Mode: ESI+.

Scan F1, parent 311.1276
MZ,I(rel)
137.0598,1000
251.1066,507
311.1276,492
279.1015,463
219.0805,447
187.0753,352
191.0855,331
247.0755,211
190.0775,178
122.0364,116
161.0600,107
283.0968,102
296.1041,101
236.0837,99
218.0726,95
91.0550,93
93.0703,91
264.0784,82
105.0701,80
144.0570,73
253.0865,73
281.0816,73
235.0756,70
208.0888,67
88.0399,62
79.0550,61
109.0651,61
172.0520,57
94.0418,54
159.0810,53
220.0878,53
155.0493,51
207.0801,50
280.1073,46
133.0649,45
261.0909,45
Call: Ion formula C19H19O4+; adduct and structure open. Collision energy 27.5.
Peak formulas, by exact mass: 79.0550 = C6H7+ | 91.0550 = C7H7+ | 93.0703 = C7H9+ | 105.0701 = C8H9+ | 109.0651 = C7H9O+ | 122.0364 = C7H6O2+• | 133.0649 = C9H9O+ | 137.0598 = C8H9O2+ | 155.0493 = C11H7O+ | 159.0810 = C11H11O+ | 161.0600 = C10H9O2+ | 187.0753 = C12H11O2+ | 190.0775 = C15H10+• | 191.0855 = C15H11+ | 207.0801 = C15H11O+ | 219.0805 = C16H11O+ (C3H8O3 lost) | 235.0756 = C16H11O2+ (C3H8O2 lost) | 247.0755 = C17H11O2+ (C2H8O2 lost) | 251.1066 = C17H15O2+ (C2H4O2 lost) | 253.0865 = C16H13O3+ (C3H6O lost) | 261.0909 = C18H13O2+ (CH6O2 lost) | 279.1015 = C18H15O3+ (CH4O lost) | 281.0816 = C17H13O4+ (C2H6 lost) | 283.0968 = C17H15O4+ (C2H4 lost) | 296.1041 = C18H16O4+• | 311.1276 = C19H19O4+ precursor

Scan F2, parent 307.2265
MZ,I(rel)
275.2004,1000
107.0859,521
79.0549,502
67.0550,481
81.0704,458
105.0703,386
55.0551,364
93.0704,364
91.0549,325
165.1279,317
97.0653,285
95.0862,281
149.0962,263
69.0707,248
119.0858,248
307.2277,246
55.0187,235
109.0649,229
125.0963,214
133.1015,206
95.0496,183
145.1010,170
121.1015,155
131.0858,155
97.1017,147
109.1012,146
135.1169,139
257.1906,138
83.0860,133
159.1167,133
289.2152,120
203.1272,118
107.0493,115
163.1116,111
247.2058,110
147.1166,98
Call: Ion formula C19H31O3+; adduct and structure open. Collision energy 27.5.
Structure candidates for C19H30O3 [M+H]+, most likely first: 0.10 CCC=CCC1C(=O)C=CC1CCCCCCCC(=O)OC | 0.90 other
Peak formulas, by exact mass: 55.0187 = C3H3O+ | 55.0551 = C4H7+ | 67.0550 = C5H7+ | 69.0707 = C5H9+ | 79.0549 = C6H7+ | 81.0704 = C6H9+ | 83.0860 = C6H11+ | 91.0549 = C7H7+ | 93.0704 = C7H9+ | 95.0496 = C6H7O+ | 95.0862 = C7H11+ | 97.0653 = C6H9O+ | 97.1017 = C7H13+ | 105.0703 = C8H9+ | 107.0493 = C7H7O+ | 107.0859 = C8H11+ | 109.0649 = C7H9O+ | 109.1012 = C8H13+ | 119.0858 = C9H11+ | 121.1015 = C9H13+ | 125.0963 = C8H13O+ | 131.0858 = C10H11+ | 133.1015 = C10H13+ | 135.1169 = C10H15+ | 145.1010 = C11H13+ | 147.1166 = C11H15+ | 149.0962 = C10H13O+ | 159.1167 = C12H15+ | 163.1116 = C11H15O+ | 165.1279 = C11H17O+ | 247.2058 = C17H27O+ (C2H4O2 lost) | 257.1906 = C18H25O+ (CH6O2 lost) | 275.2004 = C18H27O2+ (CH4O lost) | 307.2277 = C19H31O3+ precursor

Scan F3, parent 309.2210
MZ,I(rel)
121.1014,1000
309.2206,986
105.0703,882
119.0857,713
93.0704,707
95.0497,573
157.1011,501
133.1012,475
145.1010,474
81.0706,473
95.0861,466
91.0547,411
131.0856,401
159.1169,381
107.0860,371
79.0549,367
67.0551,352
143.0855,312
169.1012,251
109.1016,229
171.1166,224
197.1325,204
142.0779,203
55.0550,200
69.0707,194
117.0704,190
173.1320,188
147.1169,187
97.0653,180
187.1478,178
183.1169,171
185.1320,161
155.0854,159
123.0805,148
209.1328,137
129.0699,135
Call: Ion formula C22H29O+; adduct and structure open. Collision energy 27.5.
Peak formulas, by exact mass: 55.0550 = C4H7+ | 67.0551 = C5H7+ | 69.0707 = C5H9+ | 79.0549 = C6H7+ | 81.0706 = C6H9+ | 91.0547 = C7H7+ | 93.0704 = C7H9+ | 95.0497 = C6H7O+ | 95.0861 = C7H11+ | 97.0653 = C6H9O+ | 105.0703 = C8H9+ | 107.0860 = C8H11+ | 109.1016 = C8H13+ | 117.0704 = C9H9+ | 119.0857 = C9H11+ | 121.1014 = C9H13+ | 123.0805 = C8H11O+ | 129.0699 = C10H9+ | 131.0856 = C10H11+ | 133.1012 = C10H13+ | 142.0779 = C11H10+• | 143.0855 = C11H11+ | 145.1010 = C11H13+ | 147.1169 = C11H15+ | 155.0854 = C12H11+ | 157.1011 = C12H13+ | 159.1169 = C12H15+ | 169.1012 = C13H13+ | 171.1166 = C13H15+ | 173.1320 = C13H17+ | 183.1169 = C14H15+ | 185.1320 = C14H17+ | 187.1478 = C14H19+ | 197.1325 = C15H17+ | 209.1328 = C16H17+ | 309.2206 = C22H29O+ precursor

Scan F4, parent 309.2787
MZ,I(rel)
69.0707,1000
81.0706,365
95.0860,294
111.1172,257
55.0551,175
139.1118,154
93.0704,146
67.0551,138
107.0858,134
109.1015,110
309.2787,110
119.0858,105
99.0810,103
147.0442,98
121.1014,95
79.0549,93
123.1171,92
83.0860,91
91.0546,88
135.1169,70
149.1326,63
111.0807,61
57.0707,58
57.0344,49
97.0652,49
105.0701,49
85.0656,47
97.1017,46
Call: Ion formula C20H37O2+; adduct and structure open. Collision energy 27.5.
Peak formulas, by exact mass: 55.0551 = C4H7+ | 57.0344 = C3H5O+ | 57.0707 = C4H9+ | 67.0551 = C5H7+ | 69.0707 = C5H9+ | 79.0549 = C6H7+ | 81.0706 = C6H9+ | 83.0860 = C6H11+ | 85.0656 = C5H9O+ | 91.0546 = C7H7+ | 93.0704 = C7H9+ | 95.0860 = C7H11+ | 97.0652 = C6H9O+ | 97.1017 = C7H13+ | 99.0810 = C6H11O+ | 105.0701 = C8H9+ | 107.0858 = C8H11+ | 109.1015 = C8H13+ | 111.0807 = C7H11O+ | 111.1172 = C8H15+ | 119.0858 = C9H11+ | 121.1014 = C9H13+ | 123.1171 = C9H15+ | 135.1169 = C10H15+ | 139.1118 = C9H15O+ | 149.1326 = C11H17+ | 309.2787 = C20H37O2+ precursor

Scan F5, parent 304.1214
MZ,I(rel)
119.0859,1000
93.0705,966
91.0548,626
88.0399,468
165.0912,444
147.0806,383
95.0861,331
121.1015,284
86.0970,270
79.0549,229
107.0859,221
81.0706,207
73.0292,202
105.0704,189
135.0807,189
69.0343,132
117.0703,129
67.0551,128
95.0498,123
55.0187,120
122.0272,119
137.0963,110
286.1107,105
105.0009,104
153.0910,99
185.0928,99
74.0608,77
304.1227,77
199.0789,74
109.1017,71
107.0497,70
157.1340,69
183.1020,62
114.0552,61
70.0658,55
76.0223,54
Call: Likely formula C13H21NO5S ([M+H]+, ion C13H22NO5S+). Collision energy 27.5.
Peak formulas, by exact mass: 55.0187 = C3H3O+ | 67.0551 = C5H7+ | 69.0343 = C4H5O+ | 70.0658 = C4H8N+ | 73.0292 = C3H5O2+ | 74.0608 = C3H8NO+ | 76.0223 = C2H6NS+ | 79.0549 = C6H7+ | 81.0706 = C6H9+ | 86.0970 = C5H12N+ | 88.0399 = C3H6NO2+ | 91.0548 = C7H7+ | 93.0705 = C7H9+ | 95.0498 = C6H7O+ | 95.0861 = C7H11+ | 105.0009 = C3H5O2S+ | 105.0704 = C8H9+ | 107.0497 = C7H7O+ | 107.0859 = C8H11+ | 109.1017 = C8H13+ | 114.0552 = C5H8NO2+ | 117.0703 = C9H9+ | 119.0859 = C9H11+ | 121.1015 = C9H13+ | 122.0272 = C3H8NO2S+ | 135.0807 = C9H11O+ | 137.0963 = C9H13O+ | 147.0806 = C10H11O+ | 153.0910 = C9H13O2+ | 165.0912 = C10H13O2+ | 183.1020 = C10H15O3+ | 199.0789 = C10H15O2S+ | 286.1107 = C13H20NO4S+ (H2O lost) | 304.1227 = C13H22NO5S+ precursor

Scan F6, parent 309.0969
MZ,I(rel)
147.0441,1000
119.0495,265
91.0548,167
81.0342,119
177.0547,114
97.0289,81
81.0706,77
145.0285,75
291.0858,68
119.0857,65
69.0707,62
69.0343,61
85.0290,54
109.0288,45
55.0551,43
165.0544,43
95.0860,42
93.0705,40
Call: Ion formula C15H17O7+; adduct and structure open. Collision energy 27.5.
Peak formulas, by exact mass: 55.0551 = C4H7+ | 69.0343 = C4H5O+ | 69.0707 = C5H9+ | 81.0342 = C5H5O+ | 81.0706 = C6H9+ | 85.0290 = C4H5O2+ | 91.0548 = C7H7+ | 93.0705 = C7H9+ | 95.0860 = C7H11+ | 97.0289 = C5H5O2+ | 109.0288 = C6H5O2+ | 119.0495 = C8H7O+ | 119.0857 = C9H11+ | 145.0285 = C9H5O2+ | 147.0441 = C9H7O2+ | 165.0544 = C9H9O3+ | 177.0547 = C10H9O3+ | 291.0858 = C15H15O6+ (H2O lost)

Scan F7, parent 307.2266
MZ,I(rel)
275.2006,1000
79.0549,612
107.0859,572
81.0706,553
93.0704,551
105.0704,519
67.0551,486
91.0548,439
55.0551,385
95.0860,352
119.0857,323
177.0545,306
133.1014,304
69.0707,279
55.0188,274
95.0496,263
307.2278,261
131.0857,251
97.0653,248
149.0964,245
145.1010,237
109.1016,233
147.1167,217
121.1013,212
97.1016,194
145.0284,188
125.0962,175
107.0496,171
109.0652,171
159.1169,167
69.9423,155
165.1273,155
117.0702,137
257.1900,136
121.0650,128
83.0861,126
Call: Ion formula C19H31O3+; adduct and structure open. Collision energy 27.5.
Peak formulas, by exact mass: 55.0188 = C3H3O+ | 55.0551 = C4H7+ | 67.0551 = C5H7+ | 69.0707 = C5H9+ | 79.0549 = C6H7+ | 81.0706 = C6H9+ | 83.0861 = C6H11+ | 91.0548 = C7H7+ | 93.0704 = C7H9+ | 95.0496 = C6H7O+ | 95.0860 = C7H11+ | 97.0653 = C6H9O+ | 97.1016 = C7H13+ | 105.0704 = C8H9+ | 107.0496 = C7H7O+ | 107.0859 = C8H11+ | 109.0652 = C7H9O+ | 109.1016 = C8H13+ | 117.0702 = C9H9+ | 119.0857 = C9H11+ | 121.0650 = C8H9O+ | 121.1013 = C9H13+ | 125.0962 = C8H13O+ | 131.0857 = C10H11+ | 133.1014 = C10H13+ | 145.1010 = C11H13+ | 147.1167 = C11H15+ | 149.0964 = C10H13O+ | 159.1169 = C12H15+ | 165.1273 = C11H17O+ | 257.1900 = C18H25O+ (CH6O2 lost) | 275.2006 = C18H27O2+ (CH4O lost) | 307.2278 = C19H31O3+ precursor

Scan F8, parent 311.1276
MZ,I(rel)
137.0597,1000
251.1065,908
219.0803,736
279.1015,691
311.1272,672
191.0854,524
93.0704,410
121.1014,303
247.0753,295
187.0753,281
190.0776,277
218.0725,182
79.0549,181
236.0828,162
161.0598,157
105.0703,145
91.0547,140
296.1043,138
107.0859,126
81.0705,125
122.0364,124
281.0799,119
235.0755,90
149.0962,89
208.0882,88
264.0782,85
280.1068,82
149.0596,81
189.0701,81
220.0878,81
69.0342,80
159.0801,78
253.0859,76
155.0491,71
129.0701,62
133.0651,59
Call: Ion formula C19H19O4+; adduct and structure open. Collision energy 27.5.
Peak formulas, by exact mass: 69.0342 = C4H5O+ | 79.0549 = C6H7+ | 81.0705 = C6H9+ | 91.0547 = C7H7+ | 93.0704 = C7H9+ | 105.0703 = C8H9+ | 107.0859 = C8H11+ | 121.1014 = C9H13+ | 122.0364 = C7H6O2+• | 129.0701 = C10H9+ | 133.0651 = C9H9O+ | 137.0597 = C8H9O2+ | 149.0596 = C9H9O2+ | 149.0962 = C10H13O+ | 155.0491 = C11H7O+ | 159.0801 = C11H11O+ | 161.0598 = C10H9O2+ | 187.0753 = C12H11O2+ | 189.0701 = C15H9+ | 190.0776 = C15H10+• | 191.0854 = C15H11+ | 218.0725 = C16H10O+• | 219.0803 = C16H11O+ (C3H8O3 lost) | 235.0755 = C16H11O2+ (C3H8O2 lost) | 236.0828 = C16H12O2+• | 247.0753 = C17H11O2+ (C2H8O2 lost) | 251.1065 = C17H15O2+ (C2H4O2 lost) | 253.0859 = C16H13O3+ (C3H6O lost) | 279.1015 = C18H15O3+ (CH4O lost) | 296.1043 = C18H16O4+• | 311.1272 = C19H19O4+ precursor

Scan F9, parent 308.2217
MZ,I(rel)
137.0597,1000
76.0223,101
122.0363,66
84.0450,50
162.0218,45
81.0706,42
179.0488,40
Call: Ion formula C18H30NO3+; adduct and structure open. Collision energy 27.5.
Peak formulas, by exact mass: 81.0706 = C6H9+ | 84.0450 = C4H6NO+ | 137.0597 = C8H9O2+

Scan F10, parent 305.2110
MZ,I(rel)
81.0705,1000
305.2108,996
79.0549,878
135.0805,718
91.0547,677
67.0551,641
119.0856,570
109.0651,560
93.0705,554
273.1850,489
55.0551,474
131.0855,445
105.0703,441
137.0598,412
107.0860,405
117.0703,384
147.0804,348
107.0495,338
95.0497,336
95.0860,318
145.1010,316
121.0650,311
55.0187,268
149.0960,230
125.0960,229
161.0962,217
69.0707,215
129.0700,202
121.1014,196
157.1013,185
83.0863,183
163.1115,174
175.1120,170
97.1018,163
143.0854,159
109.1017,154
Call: Ion formula C19H29O3+; adduct and structure open. Collision energy 27.5.
Peak formulas, by exact mass: 55.0187 = C3H3O+ | 55.0551 = C4H7+ | 67.0551 = C5H7+ | 69.0707 = C5H9+ | 79.0549 = C6H7+ | 81.0705 = C6H9+ | 83.0863 = C6H11+ | 91.0547 = C7H7+ | 93.0705 = C7H9+ | 95.0497 = C6H7O+ | 95.0860 = C7H11+ | 97.1018 = C7H13+ | 105.0703 = C8H9+ | 107.0495 = C7H7O+ | 107.0860 = C8H11+ | 109.0651 = C7H9O+ | 109.1017 = C8H13+ | 117.0703 = C9H9+ | 119.0856 = C9H11+ | 121.0650 = C8H9O+ | 121.1014 = C9H13+ | 125.0960 = C8H13O+ | 129.0700 = C10H9+ | 131.0855 = C10H11+ | 135.0805 = C9H11O+ | 137.0598 = C8H9O2+ | 143.0854 = C11H11+ | 145.1010 = C11H13+ | 147.0804 = C10H11O+ | 149.0960 = C10H13O+ | 157.1013 = C12H13+ | 161.0962 = C11H13O+ | 163.1115 = C11H15O+ | 175.1120 = C12H15O+ | 273.1850 = C18H25O2+ (CH4O lost) | 305.2108 = C19H29O3+ precursor

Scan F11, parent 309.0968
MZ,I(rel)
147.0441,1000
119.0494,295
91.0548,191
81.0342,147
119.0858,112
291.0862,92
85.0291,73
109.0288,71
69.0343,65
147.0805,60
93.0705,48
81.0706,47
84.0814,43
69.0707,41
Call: Ion formula C15H17O7+; adduct and structure open. Collision energy 27.5.
Peak formulas, by exact mass: 69.0343 = C4H5O+ | 69.0707 = C5H9+ | 81.0342 = C5H5O+ | 81.0706 = C6H9+ | 85.0291 = C4H5O2+ | 91.0548 = C7H7+ | 93.0705 = C7H9+ | 109.0288 = C6H5O2+ | 119.0494 = C8H7O+ | 119.0858 = C9H11+ | 147.0441 = C9H7O2+ | 147.0805 = C10H11O+ | 291.0862 = C15H15O6+ (H2O lost)

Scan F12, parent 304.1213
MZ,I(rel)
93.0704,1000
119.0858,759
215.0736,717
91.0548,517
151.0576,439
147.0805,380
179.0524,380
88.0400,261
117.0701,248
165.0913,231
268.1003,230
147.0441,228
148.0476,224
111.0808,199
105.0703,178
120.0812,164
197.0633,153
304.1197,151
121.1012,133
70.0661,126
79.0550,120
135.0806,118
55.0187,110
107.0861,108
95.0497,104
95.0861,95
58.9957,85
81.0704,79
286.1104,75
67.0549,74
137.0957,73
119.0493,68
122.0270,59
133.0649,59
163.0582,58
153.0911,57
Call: Likely formula C13H21NO5S ([M+H]+, ion C13H22NO5S+). Collision energy 27.5.
Peak formulas, by exact mass: 55.0187 = C3H3O+ | 58.9957 = C2H3S+ | 67.0549 = C5H7+ | 70.0661 = C4H8N+ | 79.0550 = C6H7+ | 81.0704 = C6H9+ | 88.0400 = C3H6NO2+ | 91.0548 = C7H7+ | 93.0704 = C7H9+ | 95.0497 = C6H7O+ | 95.0861 = C7H11+ | 105.0703 = C8H9+ | 107.0861 = C8H11+ | 111.0808 = C7H11O+ | 117.0701 = C9H9+ | 119.0493 = C8H7O+ | 119.0858 = C9H11+ | 120.0812 = C8H10N+ | 121.1012 = C9H13+ | 122.0270 = C3H8NO2S+ | 133.0649 = C9H9O+ | 135.0806 = C9H11O+ | 137.0957 = C9H13O+ | 147.0441 = C9H7O2+ | 147.0805 = C10H11O+ | 151.0576 = C9H11S+ | 153.0911 = C9H13O2+ | 163.0582 = C10H11S+ | 165.0913 = C10H13O2+ | 179.0524 = C10H11OS+ | 197.0633 = C10H13O2S+ | 215.0736 = C10H15O3S+ (C3H7NO2 lost) | 268.1003 = C13H18NO3S+ (2 H2O lost) | 286.1104 = C13H20NO4S+ (H2O lost) | 304.1197 = C13H22NO5S+ precursor

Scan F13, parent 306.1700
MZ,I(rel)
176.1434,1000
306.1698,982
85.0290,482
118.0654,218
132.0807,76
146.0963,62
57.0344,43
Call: Ion formula C17H24NO4+; adduct and structure open. Collision energy 27.5.
Peak formulas, by exact mass: 57.0344 = C3H5O+ | 85.0290 = C4H5O2+ | 118.0654 = C8H8N+ | 132.0807 = C9H10N+ | 146.0963 = C10H12N+ | 176.1434 = C12H18N+ | 306.1698 = C17H24NO4+ precursor

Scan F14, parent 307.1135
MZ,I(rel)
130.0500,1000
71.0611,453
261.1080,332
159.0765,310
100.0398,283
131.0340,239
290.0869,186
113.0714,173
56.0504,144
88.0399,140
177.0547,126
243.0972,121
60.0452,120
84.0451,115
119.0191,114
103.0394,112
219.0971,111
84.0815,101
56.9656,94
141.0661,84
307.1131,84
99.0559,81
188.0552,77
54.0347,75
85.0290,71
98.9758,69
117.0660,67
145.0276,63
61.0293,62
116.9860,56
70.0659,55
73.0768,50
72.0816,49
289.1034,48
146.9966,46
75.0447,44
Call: Likely formula C11H18N2O8 ([M+H]+, ion C11H19N2O8+). Collision energy 27.5.
Peak formulas, by exact mass: 54.0347 = C3H4N+ | 56.0504 = C3H6N+ | 60.0452 = C2H6NO+ | 61.0293 = C2H5O2+ | 70.0659 = C4H8N+ | 71.0611 = C3H7N2+ | 72.0816 = C4H10N+ | 73.0768 = C3H9N2+ | 75.0447 = C3H7O2+ | 84.0451 = C4H6NO+ | 84.0815 = C5H10N+ | 85.0290 = C4H5O2+ | 88.0399 = C3H6NO2+ | 99.0559 = C4H7N2O+ | 100.0398 = C4H6NO2+ | 103.0394 = C4H7O3+ | 113.0714 = C5H9N2O+ | 117.0660 = C4H9N2O2+ | 130.0500 = C5H8NO3+ | 131.0340 = C5H7O4+ | 141.0661 = C6H9N2O2+ | 145.0276 = C9H5O2+ | 159.0765 = C6H11N2O3+ | 177.0547 = C10H9O3+ | 188.0552 = C7H10NO5+ | 219.0971 = C8H15N2O5+ (C3H4O3 lost) | 243.0972 = C10H15N2O5+ (CH2O2 + H2O lost) | 261.1080 = C10H17N2O6+ (CH2O2 lost) | 289.1034 = C11H17N2O7+ (H2O lost) | 290.0869 = C11H16NO8+ (NH3 lost) | 307.1131 = C11H19N2O8+ precursor

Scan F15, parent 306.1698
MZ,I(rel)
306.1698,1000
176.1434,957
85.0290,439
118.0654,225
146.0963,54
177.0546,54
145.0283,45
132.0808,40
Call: Ion formula C17H24NO4+; adduct and structure open. Collision energy 27.5.
Peak formulas, by exact mass: 85.0290 = C4H5O2+ | 118.0654 = C8H8N+ | 132.0808 = C9H10N+ | 145.0283 = C9H5O2+ | 146.0963 = C10H12N+ | 176.1434 = C12H18N+ | 177.0546 = C10H9O3+ | 306.1698 = C17H24NO4+ precursor

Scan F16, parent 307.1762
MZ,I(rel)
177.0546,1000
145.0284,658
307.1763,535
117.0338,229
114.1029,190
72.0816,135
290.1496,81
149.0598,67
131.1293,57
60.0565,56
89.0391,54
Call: Level 3: C15H22N4O3 | [M+H]+ | Feruloyl agmatine or isomer | N(CCCCNC(=O)C=Cc1ccc(O)c(OC)c1)=C(N)N. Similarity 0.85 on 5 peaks. Collision energy 27.5.
Peak formulas, by exact mass: 72.0816 = C4H10N+ | 114.1029 = C5H12N3+ | 131.1293 = C5H15N4+ | 145.0284 = C9H5O2+ | 177.0546 = C10H9O3+ | 307.1763 = C15H23N4O3+ precursor

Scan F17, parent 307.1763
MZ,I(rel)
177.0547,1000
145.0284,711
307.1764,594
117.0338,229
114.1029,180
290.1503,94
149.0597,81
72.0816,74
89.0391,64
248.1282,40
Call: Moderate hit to Feruloyl agmatine, C(CCCN=C(N)N)NC(=O)C=Cc1ccc(O)c(OC)c1; C15H22N4O3 as [M+H]+. The formula is firmer than the structure. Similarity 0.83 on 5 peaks. Collision energy 27.5.
Peak formulas, by exact mass: 72.0816 = C4H10N+ | 114.1029 = C5H12N3+ | 145.0284 = C9H5O2+ | 177.0547 = C10H9O3+ | 307.1764 = C15H23N4O3+ precursor

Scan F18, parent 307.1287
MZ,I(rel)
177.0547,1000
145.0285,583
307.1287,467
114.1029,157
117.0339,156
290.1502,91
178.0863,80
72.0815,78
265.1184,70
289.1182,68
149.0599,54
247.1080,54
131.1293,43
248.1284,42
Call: Likely formula C15H18N2O5 ([M+H]+, ion C15H19N2O5+). Collision energy 27.5.
Peak formulas, by exact mass: 72.0815 = C4H10N+ | 117.0339 = C8H5O+ | 145.0285 = C9H5O2+ | 149.0599 = C9H9O2+ | 177.0547 = C10H9O3+ | 178.0863 = C10H12NO2+ | 247.1080 = C13H15N2O3+ (C2H4O2 lost) | 248.1284 = C14H18NO3+ (CHNO2 lost) | 265.1184 = C13H17N2O4+ (C2H2O lost) | 289.1182 = C15H17N2O4+ (H2O lost) | 307.1287 = C15H19N2O5+ precursor

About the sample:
Organism listed for the study: Albizia julibrissin
MS platform: Q Exactive
Dataset: Reference metabolome of Albizia julibrissin, several tissues, redundant spectra removed
